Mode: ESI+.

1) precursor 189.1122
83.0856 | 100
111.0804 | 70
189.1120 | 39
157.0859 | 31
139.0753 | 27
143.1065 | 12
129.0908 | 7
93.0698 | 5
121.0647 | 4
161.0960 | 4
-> Composition C9H17O4+; not identified further. RT 8.2 min.

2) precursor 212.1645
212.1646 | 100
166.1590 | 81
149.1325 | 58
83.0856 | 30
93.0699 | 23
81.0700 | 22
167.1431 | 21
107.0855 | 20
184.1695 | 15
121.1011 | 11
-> Composition C12H22NO2+; not identified further. RT 8.3 min.

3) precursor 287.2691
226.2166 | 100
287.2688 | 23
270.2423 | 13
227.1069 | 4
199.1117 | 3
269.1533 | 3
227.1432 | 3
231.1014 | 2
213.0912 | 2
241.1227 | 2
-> Likely formula C16H34N2O2 ([M+H]+, ion C16H35N2O2+). RT 8.3 min.
Possible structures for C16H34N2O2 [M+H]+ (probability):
0.46 N-[2-(2-hydroxyethylamino)ethyl]dodecanamide, CCCCCCCCCCCC(=O)NCCNCCO
0.54 none of these

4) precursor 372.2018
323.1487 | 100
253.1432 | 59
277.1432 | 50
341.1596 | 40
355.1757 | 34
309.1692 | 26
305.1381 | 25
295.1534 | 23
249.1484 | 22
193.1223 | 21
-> Likely formula C18H26O7 ([M+NH4]+, ion C18H30NO7+). RT 8.3 min.

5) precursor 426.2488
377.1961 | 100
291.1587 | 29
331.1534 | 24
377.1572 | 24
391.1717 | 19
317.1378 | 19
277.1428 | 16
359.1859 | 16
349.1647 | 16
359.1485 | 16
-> Likely formula C22H32O7 ([M+NH4]+, ion C22H36NO7+). RT 8.5 min.

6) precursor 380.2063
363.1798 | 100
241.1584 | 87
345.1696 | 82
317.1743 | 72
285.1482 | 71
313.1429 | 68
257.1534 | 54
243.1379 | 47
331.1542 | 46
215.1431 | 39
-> Composition C20H30NO6+; not identified further. RT 8.5 min.

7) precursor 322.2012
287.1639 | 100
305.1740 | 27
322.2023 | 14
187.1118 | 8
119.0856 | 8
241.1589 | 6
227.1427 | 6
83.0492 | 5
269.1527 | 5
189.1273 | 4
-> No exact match. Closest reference: Psilostachyin B, C=C1C(=O)OC2C1CCC(C)=C1CCC(=O)OC12C ([M+NH4]+ 280.1543), shifted by +42.0470 (+C3H6). Formula C18H24O4, [M+NH4]+. The link is tentative. RT 8.5 min.

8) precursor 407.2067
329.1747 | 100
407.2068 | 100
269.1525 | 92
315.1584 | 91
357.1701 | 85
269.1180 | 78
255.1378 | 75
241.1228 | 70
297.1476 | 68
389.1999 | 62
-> Likely formula C22H30O7 ([M+H]+, ion C22H31O7+). RT 8.6 min.

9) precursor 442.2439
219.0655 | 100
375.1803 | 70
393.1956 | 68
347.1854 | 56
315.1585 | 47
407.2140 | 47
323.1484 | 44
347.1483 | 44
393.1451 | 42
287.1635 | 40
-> Likely formula C22H32O8 ([M+NH4]+, ion C22H36NO8+). RT 8.7 min.

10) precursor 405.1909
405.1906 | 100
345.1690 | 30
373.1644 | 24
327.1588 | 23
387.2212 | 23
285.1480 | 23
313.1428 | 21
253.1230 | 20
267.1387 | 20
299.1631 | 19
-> Composition C22H29O7+; not identified further. RT 8.9 min.

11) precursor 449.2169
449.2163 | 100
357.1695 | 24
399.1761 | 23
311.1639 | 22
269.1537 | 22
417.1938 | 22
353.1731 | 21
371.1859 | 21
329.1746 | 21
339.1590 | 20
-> Composition C24H33O8+; not identified further. RT 8.9 min.

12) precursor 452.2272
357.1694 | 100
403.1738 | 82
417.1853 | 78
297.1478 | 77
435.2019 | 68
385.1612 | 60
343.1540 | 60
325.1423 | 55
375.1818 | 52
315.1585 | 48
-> Likely formula C23H30O8 ([M+NH4]+, ion C23H34NO8+). Class: Prenol lipids. RT 8.9 min.

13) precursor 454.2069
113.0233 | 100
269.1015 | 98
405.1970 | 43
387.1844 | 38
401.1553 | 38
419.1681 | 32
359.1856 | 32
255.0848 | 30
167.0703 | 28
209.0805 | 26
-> Likely formula C22H28O9 ([M+NH4]+, ion C22H32NO9+). RT 8.9 min.

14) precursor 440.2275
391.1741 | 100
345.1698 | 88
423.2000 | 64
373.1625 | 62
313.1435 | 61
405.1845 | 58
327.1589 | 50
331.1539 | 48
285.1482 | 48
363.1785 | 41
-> Likely formula C22H30O8 ([M+NH4]+, ion C22H34NO8+). RT 9.1 min.

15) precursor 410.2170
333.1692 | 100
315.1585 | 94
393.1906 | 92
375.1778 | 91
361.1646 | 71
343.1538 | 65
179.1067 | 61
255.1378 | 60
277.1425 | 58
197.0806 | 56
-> Likely formula C21H28O7 ([M+NH4]+, ion C21H32NO7+). RT 9.1 min.

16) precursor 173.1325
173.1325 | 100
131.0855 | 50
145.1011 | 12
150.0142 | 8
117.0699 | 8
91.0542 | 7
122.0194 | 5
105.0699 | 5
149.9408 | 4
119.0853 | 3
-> Composition C13H17+; not identified further. RT 9.1 min.

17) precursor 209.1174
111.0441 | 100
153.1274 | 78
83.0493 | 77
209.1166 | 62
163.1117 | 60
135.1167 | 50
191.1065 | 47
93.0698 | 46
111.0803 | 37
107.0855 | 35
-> Composition C12H17O3+; not identified further. RT 9.2 min.

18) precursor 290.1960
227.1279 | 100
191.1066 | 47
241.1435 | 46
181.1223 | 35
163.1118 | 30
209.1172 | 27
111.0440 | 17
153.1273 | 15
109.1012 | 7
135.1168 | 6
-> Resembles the [M+NH4]+ spectrum of 4-Oxododecanedioic acid (O=C(O)CCCCCCCC(=O)CCC(=O)O, m/z 262.1649); the precursor differs by +C2H4. Ion C14H28NO5+, neutral C14H24O5. The link is tentative. RT 9.2 min.

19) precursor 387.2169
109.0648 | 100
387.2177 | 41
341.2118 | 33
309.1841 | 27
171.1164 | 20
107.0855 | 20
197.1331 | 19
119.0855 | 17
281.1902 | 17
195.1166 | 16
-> Composition C23H31O5+; not identified further. RT 9.3 min.

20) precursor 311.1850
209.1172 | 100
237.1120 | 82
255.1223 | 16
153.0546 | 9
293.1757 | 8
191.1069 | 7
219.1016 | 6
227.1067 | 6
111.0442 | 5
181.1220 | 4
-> Best ion formula, uncertain: C17H27O5+. RT 9.3 min.

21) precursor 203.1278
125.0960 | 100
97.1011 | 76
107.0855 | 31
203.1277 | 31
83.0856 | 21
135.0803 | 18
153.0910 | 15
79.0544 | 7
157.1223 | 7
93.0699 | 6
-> Composition C10H19O4+; not identified further. May be an in-source fragment. RT 9.3 min.

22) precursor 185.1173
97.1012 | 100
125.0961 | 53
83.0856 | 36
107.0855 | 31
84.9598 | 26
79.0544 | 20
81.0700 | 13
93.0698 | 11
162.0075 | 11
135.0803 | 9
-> Composition C10H17O3+; not identified further. RT 9.3 min.

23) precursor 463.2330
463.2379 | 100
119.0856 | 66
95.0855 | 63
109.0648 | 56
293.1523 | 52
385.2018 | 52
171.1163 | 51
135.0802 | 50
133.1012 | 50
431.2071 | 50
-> Composition C25H35O8+; not identified further. RT 9.3 min.

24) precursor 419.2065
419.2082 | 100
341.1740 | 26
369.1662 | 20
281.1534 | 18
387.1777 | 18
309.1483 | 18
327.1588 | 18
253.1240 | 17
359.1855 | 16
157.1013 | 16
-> Composition C23H31O7+; not identified further. RT 9.4 min.

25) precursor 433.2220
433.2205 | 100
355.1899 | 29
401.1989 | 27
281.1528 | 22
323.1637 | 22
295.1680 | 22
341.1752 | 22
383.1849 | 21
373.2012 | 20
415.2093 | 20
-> Composition C24H33O7+; not identified further. RT 9.4 min.

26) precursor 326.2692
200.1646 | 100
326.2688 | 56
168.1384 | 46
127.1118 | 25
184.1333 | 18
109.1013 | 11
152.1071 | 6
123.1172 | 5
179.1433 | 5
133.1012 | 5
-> Likely formula C19H35NO3 ([M+H]+, ion C19H36NO3+). RT 9.5 min.

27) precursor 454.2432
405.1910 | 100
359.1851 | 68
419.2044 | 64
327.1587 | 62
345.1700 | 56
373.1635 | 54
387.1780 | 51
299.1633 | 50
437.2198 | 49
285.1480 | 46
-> Likely formula C23H32O8 ([M+NH4]+, ion C23H36NO8+). RT 9.5 min.

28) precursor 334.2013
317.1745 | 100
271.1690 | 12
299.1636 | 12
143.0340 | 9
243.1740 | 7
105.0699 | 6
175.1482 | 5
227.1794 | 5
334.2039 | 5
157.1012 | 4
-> Likely formula C19H24O4 ([M+NH4]+, ion C19H28NO4+). RT 9.5 min.

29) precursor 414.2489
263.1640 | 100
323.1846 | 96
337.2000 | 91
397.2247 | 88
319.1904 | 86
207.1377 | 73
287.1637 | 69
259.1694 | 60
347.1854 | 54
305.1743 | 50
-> Likely formula C21H32O7 ([M+NH4]+, ion C21H36NO7+). RT 9.5 min.

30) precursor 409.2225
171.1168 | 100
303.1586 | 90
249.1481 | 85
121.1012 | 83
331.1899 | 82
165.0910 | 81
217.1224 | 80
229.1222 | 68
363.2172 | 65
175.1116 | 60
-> Likely formula C22H32O7 ([M+H]+, ion C22H33O7+). RT 9.6 min.

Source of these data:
Source given for the study: environmental samples
MS platform: Q Exactive
Extract: solid phase extraction (PPL), methanol
Method: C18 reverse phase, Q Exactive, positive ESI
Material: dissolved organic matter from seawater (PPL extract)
Project: Lab ETNP 2017 and 2018
Accession: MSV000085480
